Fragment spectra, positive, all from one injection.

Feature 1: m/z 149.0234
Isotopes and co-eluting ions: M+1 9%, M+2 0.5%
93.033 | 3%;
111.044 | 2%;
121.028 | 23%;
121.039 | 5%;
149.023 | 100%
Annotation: Composition C8H5O3+; not identified further. (p = 1.00). It comes off at 9.5 min. Collision energy 30.
Assigned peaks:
  93.033 C6H5O+
  121.028 C7H5O2+
  149.023 precursor

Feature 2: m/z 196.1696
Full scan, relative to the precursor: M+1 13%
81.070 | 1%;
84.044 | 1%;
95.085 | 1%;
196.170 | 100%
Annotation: Composition C12H22NO+; not identified further. (p = 1.00). It comes off at 9.5 min. Collision energy 30.
Assigned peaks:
  81.070 C6H9+
  84.044 C4H6NO+
  95.085 C7H11+
  196.170 precursor

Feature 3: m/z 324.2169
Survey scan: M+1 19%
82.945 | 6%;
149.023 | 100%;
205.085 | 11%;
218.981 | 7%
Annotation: Composition C18H30NO4+; not identified further. Likely class: Benzene and substituted derivatives. (p = 0.96). It comes off at 9.5 min. Collision energy 30.
Assigned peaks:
  149.023 C8H5O3+
Ranked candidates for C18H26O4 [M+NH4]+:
  Dipentyl phthalate, CCCCCOC(=O)c1ccccc1C(=O)OCCCCC 0.10
  something else 0.90

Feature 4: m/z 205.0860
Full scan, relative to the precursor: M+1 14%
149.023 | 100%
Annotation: Composition C12H13O3+; not identified further. (p = 0.99). It comes off at 9.5 min. Collision energy 30.
Assigned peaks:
  149.023 C8H5O3+

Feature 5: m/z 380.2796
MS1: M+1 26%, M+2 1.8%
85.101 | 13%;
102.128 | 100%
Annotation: Composition C22H38NO4+; not identified further. (p = 0.92). It comes off at 9.5 min. Collision energy 30.
Assigned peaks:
  85.101 C6H13+
  102.128 C6H16N+

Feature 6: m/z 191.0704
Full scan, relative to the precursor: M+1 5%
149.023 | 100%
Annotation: Composition C11H11O3+; not identified further. (p = 0.99). It comes off at 9.5 min. Collision energy 30.
Assigned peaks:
  149.023 C8H5O3+
Ranked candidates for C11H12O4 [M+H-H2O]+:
  2-propoxycarbonylbenzoic acid, CCCOC(=O)c1ccccc1C(=O)O 0.40
  something else 0.60

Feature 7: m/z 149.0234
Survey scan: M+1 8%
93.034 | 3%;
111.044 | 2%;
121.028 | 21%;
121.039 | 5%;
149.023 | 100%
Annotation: Composition C8H5O3+; not identified further. (p = 1.00). It comes off at 9.5 min. Collision energy 30.
Assigned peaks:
  93.034 C6H5O+
  121.028 C7H5O2+
  149.023 precursor

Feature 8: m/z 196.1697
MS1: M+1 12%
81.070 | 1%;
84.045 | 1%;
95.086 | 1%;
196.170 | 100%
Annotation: Composition C12H22NO+; not identified further. (p = 1.00). It comes off at 9.5 min. Collision energy 30.
Assigned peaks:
  81.070 C6H9+
  84.045 C4H6NO+
  95.086 C7H11+
  196.170 precursor

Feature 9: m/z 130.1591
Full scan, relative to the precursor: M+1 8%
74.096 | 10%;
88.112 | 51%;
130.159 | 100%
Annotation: Composition C8H20N+; not identified further. Likely class: Organonitrogen compounds. (p = 1.00). It comes off at 9.6 min. Collision energy 30.
Assigned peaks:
  74.096 C4H12N+
  88.112 C5H14N+
  130.159 precursor

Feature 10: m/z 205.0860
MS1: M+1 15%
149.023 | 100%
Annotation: Composition C12H13O3+; not identified further. (p = 0.99). It comes off at 9.6 min. Collision energy 30.
Assigned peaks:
  149.023 C8H5O3+

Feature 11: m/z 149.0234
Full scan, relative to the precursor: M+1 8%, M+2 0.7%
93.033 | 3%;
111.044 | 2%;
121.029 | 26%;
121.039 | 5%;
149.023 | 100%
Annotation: Composition C8H5O3+; not identified further. (p = 1.00). It comes off at 9.6 min. Collision energy 30.
Assigned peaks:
  93.033 C6H5O+
  121.029 C7H5O2+
  149.023 precursor

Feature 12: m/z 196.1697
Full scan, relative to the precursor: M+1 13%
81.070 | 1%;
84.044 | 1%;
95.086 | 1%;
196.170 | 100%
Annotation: Composition C12H22NO+; not identified further. (p = 1.00). It comes off at 9.6 min. Collision energy 30.
Assigned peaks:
  81.070 C6H9+
  84.044 C4H6NO+
  95.086 C7H11+
  196.170 precursor

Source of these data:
Organism or sample type: Homo sapiens
Instrument: Thermo Q Exactive HF hybrid Orbitrap
Time: 6 days
Mass range: lowmz
Treatment: fatty acid supplementation
Material: iPSC-derived cardiomyocytes
Genotype: HADHA mutant
Method: reversed phase C18, positive mode
Title: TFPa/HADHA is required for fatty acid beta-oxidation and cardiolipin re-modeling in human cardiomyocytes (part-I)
